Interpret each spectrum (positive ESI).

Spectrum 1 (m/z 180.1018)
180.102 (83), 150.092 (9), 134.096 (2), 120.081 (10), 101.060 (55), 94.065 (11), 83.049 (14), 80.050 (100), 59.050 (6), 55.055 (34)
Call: Ion formula C10H14NO2+; adduct and structure open. Estimated probability 1.00. Elutes at 2.3 min.
Peaks:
m/z 180.102 C10H14NO2+ (precursor)
m/z 150.092 C9H12NO+ (CH2O lost)
m/z 120.081 C8H10N+ (C2H4O2 lost)
m/z 101.060 C5H9O2+ (C5H5N lost)
m/z 94.065 C6H8N+ (C4H6O2 lost)
m/z 83.049 C5H7O+ (C5H7NO lost)
m/z 80.050 C5H6N+ (C5H8O2 lost)
m/z 59.050 C3H7O+ (C7H7NO lost)
m/z 55.055 C4H7+ (C6H7NO2 lost)
Structure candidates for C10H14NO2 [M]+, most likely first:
carboxybutylpyridinium, O=C(O)CCCC[n+]1ccccc1: 0.29
other: 0.71

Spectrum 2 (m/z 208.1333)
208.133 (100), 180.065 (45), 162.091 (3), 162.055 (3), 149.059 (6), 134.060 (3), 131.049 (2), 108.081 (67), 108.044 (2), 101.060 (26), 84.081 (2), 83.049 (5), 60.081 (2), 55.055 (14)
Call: Ion formula C12H18NO2+; adduct and structure open. Estimated probability 1.00. Elutes at 0.6 min.
Peaks:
m/z 208.133 C12H18NO2+ (precursor)
m/z 162.091 C10H12NO+ (C2H6O lost)
m/z 149.059 C9H9O2+ (C3H9N lost)
m/z 134.060 C8H8NO+ (C4H10O lost)
m/z 108.081 C7H10N+ (C5H8O2 lost)
m/z 101.060 C5H9O2+ (C7H9N lost)
m/z 83.049 C5H7O+ (C7H11NO lost)
m/z 55.055 C4H7+ (C8H11NO2 lost)

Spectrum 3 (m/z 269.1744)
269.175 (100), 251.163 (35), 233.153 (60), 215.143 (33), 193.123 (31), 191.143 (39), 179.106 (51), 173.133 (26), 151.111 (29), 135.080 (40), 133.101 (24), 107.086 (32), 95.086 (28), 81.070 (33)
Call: C15H25O4+; most likely C15H24O4 as [M+H]+. No structure assigned. Estimated probability 0.89. Elutes at 2.4 min.
Peaks:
m/z 269.175 C15H25O4+ (precursor)
m/z 251.163 C15H23O3+ (H2O lost)
m/z 233.153 C15H21O2+ (2 H2O lost)
m/z 215.143 C15H19O+ (3 H2O lost)
m/z 193.123 C12H17O2+ (C3H8O2 lost)
m/z 191.143 C13H19O+ (C2H6O3 lost)
m/z 179.106 C11H15O2+ (C4H10O2 lost)
m/z 173.133 C13H17+ (C2H8O4 lost)
m/z 151.111 C10H15O+ (C5H10O3 lost)
m/z 135.080 C9H11O+ (C6H14O3 lost)
m/z 133.101 C10H13+ (C5H12O4 lost)
m/z 107.086 C8H11+ (C7H14O4 lost)
m/z 95.086 C7H11+ (C8H14O4 lost)
m/z 81.070 C6H9+ (C9H16O4 lost)
Structure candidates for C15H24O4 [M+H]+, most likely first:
Deoxydihydro-artemisinin, CC1CCC2C(C)C(O)OC3OC4(C)CCC1C32O4: 0.10
CC1CCC2C(C)COC3OC4(C)CCC1C32OO4: 0.03
other: 0.87

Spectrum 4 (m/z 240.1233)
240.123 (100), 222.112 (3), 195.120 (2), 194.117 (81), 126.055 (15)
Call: C12H18NO4+; most likely C12H17NO4 as [M+H]+. No structure assigned. Estimated probability 1.00. Elutes at 2.3 min.
Peaks:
m/z 240.123 C12H18NO4+ (precursor)
m/z 194.117 C11H16NO2+ (CH2O2 lost)
m/z 126.055 C6H8NO2+ (C6H10O2 lost)

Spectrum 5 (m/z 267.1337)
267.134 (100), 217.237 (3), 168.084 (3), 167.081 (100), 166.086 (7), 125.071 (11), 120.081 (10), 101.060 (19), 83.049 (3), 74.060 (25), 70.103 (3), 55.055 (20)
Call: C13H19N2O4+; most likely C13H18N2O4 as [M+H]+. No structure assigned. Estimated probability 0.96. Elutes at 0.9 min.
Peaks:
m/z 267.134 C13H19N2O4+ (precursor)
m/z 167.081 C8H11N2O2+ (C5H8O2 lost)
m/z 166.086 C9H12NO2+ (C4H7NO2 lost)
m/z 125.071 C6H9N2O+ (C7H10O3 lost)
m/z 120.081 C8H10N+ (C5H9NO4 lost)
m/z 101.060 C5H9O2+ (C8H10N2O2 lost)
m/z 74.060 C3H8NO+ (C10H11NO3 lost)
m/z 55.055 C4H7+
Structure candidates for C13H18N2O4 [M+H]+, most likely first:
H-Thr-Phe-OH, CC(O)C(N)C(=O)NC(Cc1ccccc1)C(=O)O: 0.30
other: 0.70

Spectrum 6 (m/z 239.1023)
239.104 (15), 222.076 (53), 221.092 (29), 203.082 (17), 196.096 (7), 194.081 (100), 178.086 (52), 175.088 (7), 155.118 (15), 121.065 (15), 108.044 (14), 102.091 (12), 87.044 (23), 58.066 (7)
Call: Ion formula C11H15N2O4+; adduct and structure open. Estimated probability 0.99. Elutes at 0.7 min.
Peaks:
m/z 239.104 C11H15N2O4+ (precursor)
m/z 222.076 C11H12NO4+ (NH3 lost)
m/z 221.092 C11H13N2O3+ (H2O lost)
m/z 203.082 C11H11N2O2+ (2 H2O lost)
m/z 196.096 C10H14NO3+ (HNCO lost)
m/z 194.081 C10H12NO3+ (CH3NO lost)
m/z 178.086 C10H12NO2+ (CH3NO2 lost)
m/z 175.088 C10H11N2O+ (CH2O2 + H2O lost)
m/z 155.118 C8H15N2O+ (C3O3 lost)
m/z 121.065 C8H9O+ (C3H6N2O3 lost)
m/z 108.044 C6H6NO+ (C5H9NO3 lost)
m/z 102.091 C5H12NO+ (C6H3NO3 lost)
m/z 87.044 C4H7O2+ (C7H8N2O2 lost)
m/z 58.066 C3H8N+ (C8H7NO4 lost)
Structure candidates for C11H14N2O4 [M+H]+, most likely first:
Nc1ccc(O)c(C(=O)NCCCC(=O)O)c1 (in silico): 0.15
other: 0.85

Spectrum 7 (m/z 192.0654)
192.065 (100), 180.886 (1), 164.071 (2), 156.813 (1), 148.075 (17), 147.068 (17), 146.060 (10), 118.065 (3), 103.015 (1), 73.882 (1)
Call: C10H10NO3+; most likely C10H9NO3 as [M+H]+. No structure assigned. Estimated probability 0.95. Elutes at 0.8 min.
Peaks:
m/z 192.065 C10H10NO3+ (precursor)
m/z 164.071 C9H10NO2+ (CO lost)
m/z 148.075 C9H10NO+ (CO2 lost)
m/z 147.068 C9H9NO+•
m/z 146.060 C9H8NO+ (CH2O2 lost)
m/z 118.065 C8H8N+ (C2H2O3 lost)

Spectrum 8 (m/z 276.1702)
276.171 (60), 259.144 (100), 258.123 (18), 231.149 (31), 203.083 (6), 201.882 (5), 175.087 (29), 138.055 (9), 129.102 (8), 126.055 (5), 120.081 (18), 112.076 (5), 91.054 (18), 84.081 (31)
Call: Ion formula C15H22N3O2+; adduct and structure open. Class: Carboxylic acids and derivatives. Estimated probability 1.00. Elutes at 0.6 min.
Peaks:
m/z 276.171 C15H22N3O2+ (precursor)
m/z 259.144 C15H19N2O2+ (NH3 lost)
m/z 231.149 C14H19N2O+ (CH3NO lost)
m/z 175.087 C10H11N2O+ (C5H11NO lost)
m/z 138.055 C7H8NO2+ (C8H14N2 lost)
m/z 129.102 C6H13N2O+ (C9H9NO lost)
m/z 126.055 C6H8NO2+ (C9H14N2 lost)
m/z 120.081 C8H10N+ (C7H12N2O2 lost)
m/z 112.076 C6H10NO+ (C9H12N2O lost)
m/z 91.054 C7H7+ (C8H15N3O2 lost)
m/z 84.081 C5H10N+ (C10H12N2O2 lost)
Structure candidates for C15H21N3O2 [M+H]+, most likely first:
3-(4-aminobutyl)-6-benzylpiperazine-2,5-dione, NCCCCC1NC(=O)C(Cc2ccccc2)NC1=O: 0.41
other: 0.59

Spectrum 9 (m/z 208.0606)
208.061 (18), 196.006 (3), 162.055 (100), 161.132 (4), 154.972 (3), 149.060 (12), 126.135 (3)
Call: Ion formula probably C10H10NO4+. Estimated probability 0.75. Elutes at 2.0 min.
Peaks:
m/z 208.061 C10H10NO4+ (precursor)
m/z 162.055 C9H8NO2+ (CH2O2 lost)
m/z 149.060 C9H9O2+ (CHNO2 lost)

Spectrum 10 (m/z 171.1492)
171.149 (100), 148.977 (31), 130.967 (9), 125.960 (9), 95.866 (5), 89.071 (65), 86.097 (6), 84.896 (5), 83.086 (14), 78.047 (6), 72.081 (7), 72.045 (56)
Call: C9H19N2O+; most likely C9H18N2O as [M+H]+. No structure assigned. Estimated probability 0.96. Elutes at 0.7 min.
Peaks:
m/z 171.149 C9H19N2O+ (precursor)
m/z 89.071 C3H9N2O+ (C6H10 lost)
m/z 86.097 C5H12N+ (C4H7NO lost)
m/z 83.086 C6H11+ (C3H8N2O lost)
m/z 72.081 C4H10N+ (C5H9NO lost)
m/z 72.045 C3H6NO+ (C6H13N lost)
Structure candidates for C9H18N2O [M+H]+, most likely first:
3-Cyclohexyl-1,1-dimethylurea, CN(C)C(=O)NC1CCCCC1: 0.27
other: 0.73

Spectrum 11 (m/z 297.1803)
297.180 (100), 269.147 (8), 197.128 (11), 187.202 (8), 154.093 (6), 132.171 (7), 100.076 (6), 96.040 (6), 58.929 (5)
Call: No annotation. Elutes at 1.4 min.

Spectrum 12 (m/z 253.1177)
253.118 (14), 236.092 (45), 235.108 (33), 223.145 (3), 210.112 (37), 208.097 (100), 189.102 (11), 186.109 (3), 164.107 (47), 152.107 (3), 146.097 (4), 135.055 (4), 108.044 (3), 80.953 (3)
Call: Ion formula C12H17N2O4+; adduct and structure open. Estimated probability 0.99. Elutes at 2.4 min.
Peaks:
m/z 253.118 C12H17N2O4+ (precursor)
m/z 236.092 C12H14NO4+ (NH3 lost)
m/z 235.108 C12H15N2O3+ (H2O lost)
m/z 210.112 C11H16NO3+ (HNCO lost)
m/z 208.097 C11H14NO3+ (CH3NO lost)
m/z 189.102 C11H13N2O+ (CH2O2 + H2O lost)
m/z 164.107 C10H14NO+ (C2H3NO3 lost)

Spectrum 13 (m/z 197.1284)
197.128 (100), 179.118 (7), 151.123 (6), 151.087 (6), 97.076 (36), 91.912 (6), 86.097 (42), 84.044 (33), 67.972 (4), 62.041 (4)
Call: Ion formula C10H17N2O2+; adduct and structure open. Class: Carboxylic acids and derivatives. Estimated probability 1.00. Elutes at 0.6 min.
Peaks:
m/z 197.128 C10H17N2O2+ (precursor)
m/z 179.118 C10H15N2O+ (H2O lost)
m/z 151.123 C9H15N2+ (CH2O2 lost)
m/z 151.087 C8H11N2O+ (C2H6O lost)
m/z 97.076 C5H9N2+ (C5H8O2 lost)
m/z 86.097 C5H12N+ (C5H5NO2 lost)
m/z 84.044 C4H6NO+ (C6H11NO lost)

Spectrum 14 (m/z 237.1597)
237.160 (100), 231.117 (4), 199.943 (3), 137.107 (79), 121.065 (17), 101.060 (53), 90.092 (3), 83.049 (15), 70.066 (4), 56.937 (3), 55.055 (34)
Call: Ion formula C13H21N2O2+; adduct and structure open. Estimated probability 0.98. Elutes at 0.7 min.
Peaks:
m/z 237.160 C13H21N2O2+ (precursor)
m/z 137.107 C8H13N2+ (C5H8O2 lost)
m/z 121.065 C8H9O+ (C5H12N2O lost)
m/z 101.060 C5H9O2+ (C8H12N2 lost)
m/z 90.092 C4H12NO+ (C9H9NO lost)
m/z 83.049 C5H7O+ (C8H14N2O lost)
m/z 70.066 C4H8N+ (C9H13NO2 lost)
m/z 55.055 C4H7+ (C9H14N2O2 lost)

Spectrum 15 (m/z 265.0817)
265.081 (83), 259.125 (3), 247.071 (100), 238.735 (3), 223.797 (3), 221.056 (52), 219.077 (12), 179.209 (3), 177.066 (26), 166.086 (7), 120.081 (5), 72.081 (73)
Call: Ion formula probably C12H13N2O5+. Estimated probability 0.64. Elutes at 2.0 min.
Peaks:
m/z 265.081 C12H13N2O5+ (precursor)
m/z 247.071 C12H11N2O4+ (H2O lost)
m/z 221.056 C10H9N2O4+ (C2H4O lost)
m/z 219.077 C11H11N2O3+ (CH2O2 lost)
m/z 177.066 C9H9N2O2+ (C3H4O3 lost)
m/z 166.086 C9H12NO2+ (C3HNO3 lost)
m/z 120.081 C8H10N+ (C4H3NO5 lost)

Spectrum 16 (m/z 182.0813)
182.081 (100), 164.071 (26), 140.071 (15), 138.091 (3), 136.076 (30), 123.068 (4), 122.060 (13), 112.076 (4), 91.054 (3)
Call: C9H12NO3+; most likely C9H11NO3 as [M+H]+. No structure assigned. Estimated probability 0.91. Elutes at 2.2 min.
Peaks:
m/z 182.081 C9H12NO3+ (precursor)
m/z 164.071 C9H10NO2+ (H2O lost)
m/z 140.071 C7H10NO2+ (C2H2O lost)
m/z 138.091 C8H12NO+ (CO2 lost)
m/z 136.076 C8H10NO+ (CH2O2 lost)
m/z 123.068 C7H9NO+•
m/z 122.060 C7H8NO+ (C2H4O2 lost)
m/z 112.076 C6H10NO+ (C3H2O2 lost)
m/z 91.054 C7H7+ (C2H5NO3 lost)

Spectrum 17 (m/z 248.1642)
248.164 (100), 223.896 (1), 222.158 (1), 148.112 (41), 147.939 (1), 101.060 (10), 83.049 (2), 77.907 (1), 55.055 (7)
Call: Ion formula C15H22NO2+; adduct and structure open. Estimated probability 1.00. Elutes at 2.4 min.
Peaks:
m/z 248.164 C15H22NO2+ (precursor)
m/z 148.112 C10H14N+ (C5H8O2 lost)
m/z 101.060 C5H9O2+ (C10H13N lost)
m/z 83.049 C5H7O+ (C10H15NO lost)
m/z 55.055 C4H7+ (C11H15NO2 lost)

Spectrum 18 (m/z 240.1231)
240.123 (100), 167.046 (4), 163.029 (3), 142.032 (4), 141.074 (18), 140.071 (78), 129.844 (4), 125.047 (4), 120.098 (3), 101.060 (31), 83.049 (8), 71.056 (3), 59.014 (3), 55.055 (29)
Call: Ion formula C12H18NO4+; adduct and structure open. Estimated probability 0.99. Elutes at 1.2 min.
Peaks:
m/z 240.123 C12H18NO4+ (precursor)
m/z 140.071 C7H10NO2+ (C5H8O2 lost)
m/z 101.060 C5H9O2+ (C7H9NO2 lost)
m/z 83.049 C5H7O+ (C7H11NO3 lost)
m/z 55.055 C4H7+ (C8H11NO4 lost)
Structure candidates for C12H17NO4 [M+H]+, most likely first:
CCc1c(O)c(=O)ccn1CCCCC(=O)O (in silico): 0.17
other: 0.83

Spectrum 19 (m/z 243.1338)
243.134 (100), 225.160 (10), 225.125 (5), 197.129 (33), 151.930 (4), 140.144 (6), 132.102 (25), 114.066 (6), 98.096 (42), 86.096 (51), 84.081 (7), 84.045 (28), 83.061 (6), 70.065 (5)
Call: Ion formula C11H19N2O4+; adduct and structure open. Class: Carboxylic acids and derivatives. Estimated probability 1.00. Elutes at 0.7 min.
Peaks:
m/z 243.134 C11H19N2O4+ (precursor)
m/z 197.129 C10H17N2O2+ (CH2O2 lost)
m/z 140.144 C9H18N+ (C2HNO4 lost)
m/z 132.102 C6H14NO2+ (C5H5NO2 lost)
m/z 98.096 C6H12N+ (C5H7NO4 lost)
m/z 86.096 C5H12N+ (C6H7NO4 lost)
m/z 84.081 C5H10N+ (C6H9NO4 lost)
m/z 84.045 C4H6NO+ (C7H13NO3 lost)
m/z 83.061 C4H7N2+ (C7H12O4 lost)
m/z 70.065 C4H8N+ (C7H11NO4 lost)

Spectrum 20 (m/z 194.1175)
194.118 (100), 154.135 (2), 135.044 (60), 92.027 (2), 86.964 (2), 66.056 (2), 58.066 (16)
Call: C11H16NO2+; most likely C11H15NO2 as [M+H]+. No structure assigned. Estimated probability 0.94. Elutes at 1.1 min.
Peaks:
m/z 194.118 C11H16NO2+ (precursor)
m/z 135.044 C8H7O2+ (C3H9N lost)
m/z 58.066 C3H8N+ (C8H8O2 lost)
Structure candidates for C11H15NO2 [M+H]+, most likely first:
1,3-Benzodioxolylbutanamine, CCC(N)Cc1ccc2c(c1)OCO2: 0.13
3-[[ethyl(methyl)amino]methyl]benzoic acid, CCN(C)Cc1cccc(C(=O)O)c1: 0.05
CNC(C)Cc1cccc(C(=O)O)c1 (in silico): 0.04
other: 0.78

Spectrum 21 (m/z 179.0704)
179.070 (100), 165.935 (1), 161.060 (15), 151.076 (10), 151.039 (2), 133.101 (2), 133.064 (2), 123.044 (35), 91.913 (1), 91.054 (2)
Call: C10H11O3+; most likely C10H10O3 as [M+H]+. No structure assigned. Estimated probability 0.93. Elutes at 2.2 min.
Peaks:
m/z 179.070 C10H11O3+ (precursor)
m/z 161.060 C10H9O2+ (H2O lost)
m/z 151.076 C9H11O2+ (CO lost)
m/z 151.039 C8H7O3+ (C2H4 lost)
m/z 133.064 C9H9O+ (CH2O2 lost)
m/z 123.044 C7H7O2+ (C3H4O lost)
m/z 91.054 C7H7+ (C3H4O3 lost)
Structure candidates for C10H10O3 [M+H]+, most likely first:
5,6-dihydroxy-2-methyl-2,3-dihydroinden-1-one, CC1Cc2cc(O)c(O)cc2C1=O: 0.17
3-(3,4-dihydroxyphenyl)-2-methylprop-2-enal, CC(C=O)=Cc1ccc(O)c(O)c1: 0.04
6,7-dihydroxy-3,4-dihydro-2H-naphthalen-1-one, O=C1CCCc2cc(O)c(O)cc21: 0.03
other: 0.76

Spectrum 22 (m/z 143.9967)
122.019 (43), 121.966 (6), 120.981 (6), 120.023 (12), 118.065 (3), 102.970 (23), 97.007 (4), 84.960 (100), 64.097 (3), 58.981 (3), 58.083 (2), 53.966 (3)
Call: Unknown. Elutes at 1.7 min.

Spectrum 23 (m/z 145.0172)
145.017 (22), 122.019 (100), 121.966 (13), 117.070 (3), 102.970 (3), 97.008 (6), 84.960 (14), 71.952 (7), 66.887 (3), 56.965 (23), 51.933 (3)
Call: No annotation. Elutes at 1.1 min.

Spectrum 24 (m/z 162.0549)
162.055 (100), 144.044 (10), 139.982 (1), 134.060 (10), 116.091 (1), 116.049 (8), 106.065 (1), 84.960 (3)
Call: C9H8NO2+; most likely C9H7NO2 as [M+H]+. No structure assigned. Estimated probability 0.92. Elutes at 1.6 min.
Peaks:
m/z 162.055 C9H8NO2+ (precursor)
m/z 144.044 C9H6NO+ (H2O lost)
m/z 134.060 C8H8NO+ (CO lost)
m/z 116.049 C8H6N+ (CH2O2 lost)
m/z 106.065 C7H8N+ (C2O2 lost)

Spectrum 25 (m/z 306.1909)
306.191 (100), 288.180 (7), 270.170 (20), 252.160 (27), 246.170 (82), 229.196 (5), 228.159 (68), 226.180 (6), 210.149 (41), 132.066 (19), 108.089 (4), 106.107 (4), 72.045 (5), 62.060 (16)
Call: C14H28NO6+; most likely C14H27NO6 as [M+H]+. No structure assigned. Estimated probability 0.99. Elutes at 2.3 min.
Peaks:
m/z 306.191 C14H28NO6+ (precursor)
m/z 288.180 C14H26NO5+ (H2O lost)
m/z 270.170 C14H24NO4+ (2 H2O lost)
m/z 252.160 C14H22NO3+ (3 H2O lost)
m/z 246.170 C12H24NO4+ (C2H4O2 lost)
m/z 228.159 C12H22NO3+ (C2H6O3 lost)
m/z 226.180 C13H24NO2+ (CH4O4 lost)
m/z 210.149 C12H20NO2+ (C2H8O4 lost)
m/z 132.066 C5H10NO3+ (C9H18O3 lost)
m/z 72.045 C3H6NO+
m/z 62.060 C2H8NO+

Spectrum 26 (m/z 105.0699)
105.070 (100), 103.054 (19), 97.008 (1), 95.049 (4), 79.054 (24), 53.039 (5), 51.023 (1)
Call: Ion formula C8H9+; adduct and structure open. Estimated probability 1.00. Elutes at 0.7 min.
Peaks:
m/z 105.070 C8H9+ (precursor)
m/z 79.054 C6H7+ (C2H2 lost)
m/z 53.039 C4H5+ (C4H4 lost)

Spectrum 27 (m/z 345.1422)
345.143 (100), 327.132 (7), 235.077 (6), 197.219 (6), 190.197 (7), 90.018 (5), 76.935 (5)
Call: No annotation. Elutes at 2.3 min.

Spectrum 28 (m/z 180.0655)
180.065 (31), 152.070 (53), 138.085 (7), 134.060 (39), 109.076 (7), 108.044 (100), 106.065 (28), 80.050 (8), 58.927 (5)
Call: Ion formula C9H10NO3+; adduct and structure open. Estimated probability 1.00. Elutes at 1.3 min.
Peaks:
m/z 180.065 C9H10NO3+ (precursor)
m/z 152.070 C8H10NO2+ (CO lost)
m/z 134.060 C8H8NO+ (CH2O2 lost)
m/z 108.044 C6H6NO+ (C3H4O2 lost)
m/z 106.065 C7H8N+ (C2H2O3 lost)
m/z 80.050 C5H6N+ (C4H4O3 lost)
Structure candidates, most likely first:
2-[2-formyl-5-(hydroxymethyl)pyrrol-1-yl]propanoic acid, CC(C(=O)O)n1c(C=O)ccc1CO as [M+H-H2O]+ (in silico): 0.17
CC1C(=O)OCc2ccc(C=O)n21 as [M+H]+: 0.04
other: 0.79

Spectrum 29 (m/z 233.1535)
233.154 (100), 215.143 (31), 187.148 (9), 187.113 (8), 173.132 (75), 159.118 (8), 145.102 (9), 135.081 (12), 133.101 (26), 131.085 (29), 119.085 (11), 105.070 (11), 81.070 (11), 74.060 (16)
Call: Ion formula C15H21O2+; adduct and structure open. Estimated probability 0.99. Elutes at 2.4 min.
Peaks:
m/z 233.154 C15H21O2+ (precursor)
m/z 215.143 C15H19O+ (H2O lost)
m/z 187.148 C14H19+ (CH2O2 lost)
m/z 187.113 C13H15O+ (C2H6O lost)
m/z 173.132 C13H17+ (C2H4O2 lost)
m/z 159.118 C12H15+ (C3H6O2 lost)
m/z 145.102 C11H13+ (C4H8O2 lost)
m/z 135.081 C9H11O+ (C6H10O lost)
m/z 133.101 C10H13+ (C5H8O2 lost)
m/z 131.085 C10H11+ (C5H10O2 lost)
m/z 119.085 C9H11+ (C6H10O2 lost)
m/z 105.070 C8H9+ (C7H12O2 lost)
m/z 81.070 C6H9+ (C9H12O2 lost)

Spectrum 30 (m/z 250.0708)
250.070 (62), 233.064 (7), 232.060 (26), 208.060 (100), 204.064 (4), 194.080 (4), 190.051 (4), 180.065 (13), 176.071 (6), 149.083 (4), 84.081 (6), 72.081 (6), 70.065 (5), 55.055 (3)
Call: Ion formula C12H12NO5+; adduct and structure open. Estimated probability 1.00. Elutes at 0.6 min.
Peaks:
m/z 250.070 C12H12NO5+ (precursor)
m/z 232.060 C12H10NO4+ (H2O lost)
m/z 208.060 C10H10NO4+ (C2H2O lost)
m/z 180.065 C9H10NO3+ (C3H2O2 lost)
m/z 176.071 C10H10NO2+ (C2H2O3 lost)
m/z 70.065 C4H8N+ (C8H4O5 lost)

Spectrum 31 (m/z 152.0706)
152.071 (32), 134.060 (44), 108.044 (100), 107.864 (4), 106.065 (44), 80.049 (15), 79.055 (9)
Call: Ion formula C8H10NO2+; adduct and structure open. May be an in-source fragment. Estimated probability 1.00. Elutes at 1.3 min.
Peaks:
m/z 152.071 C8H10NO2+ (precursor)
m/z 134.060 C8H8NO+ (H2O lost)
m/z 108.044 C6H6NO+ (C2H4O lost)
m/z 106.065 C7H8N+ (CH2O2 lost)
m/z 80.049 C5H6N+ (C3H4O2 lost)
m/z 79.055 C6H7+ (C2H3NO2 lost)

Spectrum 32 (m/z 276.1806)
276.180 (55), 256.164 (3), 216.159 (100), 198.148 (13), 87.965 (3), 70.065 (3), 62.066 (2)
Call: C13H26NO5+; most likely C13H25NO5 as [M+H]+. No structure assigned. Estimated probability 0.95. Elutes at 2.3 min.
Peaks:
m/z 276.180 C13H26NO5+ (precursor)
m/z 216.159 C11H22NO3+ (C2H4O2 lost)
m/z 198.148 C11H20NO2+ (C2H6O3 lost)

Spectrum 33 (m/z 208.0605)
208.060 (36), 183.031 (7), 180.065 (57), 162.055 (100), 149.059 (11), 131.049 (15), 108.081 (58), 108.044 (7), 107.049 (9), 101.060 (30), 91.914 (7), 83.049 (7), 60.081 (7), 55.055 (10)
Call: Ion formula C10H10NO4+; adduct and structure open. Estimated probability 0.99. Elutes at 0.7 min.
Peaks:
m/z 208.060 C10H10NO4+ (precursor)
m/z 180.065 C9H10NO3+ (CO lost)
m/z 162.055 C9H8NO2+ (CH2O2 lost)
m/z 149.059 C9H9O2+ (CHNO2 lost)
m/z 131.049 C9H7O+ (CH3NO3 lost)
m/z 108.081 C7H10N+ (C3O4 lost)
m/z 108.044 C6H6NO+ (C4H4O3 lost)
m/z 107.049 C7H7O+ (C3H3NO3 lost)
m/z 83.049 C5H7O+ (C5H3NO3 lost)
m/z 55.055 C4H7+ (C6H3NO4 lost)

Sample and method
Species: Mus musculus
Instrument: Q Exactive
Study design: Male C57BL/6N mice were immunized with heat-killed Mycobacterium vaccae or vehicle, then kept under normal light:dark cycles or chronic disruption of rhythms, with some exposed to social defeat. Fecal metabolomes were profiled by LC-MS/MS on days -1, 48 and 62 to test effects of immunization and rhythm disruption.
Strain: C57BL/6N
Material: feces
Method: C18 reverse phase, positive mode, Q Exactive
Time: day 62
Treatment: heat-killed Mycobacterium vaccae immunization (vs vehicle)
Social defeat: SHC
Setting: normal light:dark cycle
Latitude and longitude as deposited: 40.10 N, 107.25 W
Project: ONR Primary - Stool
Repository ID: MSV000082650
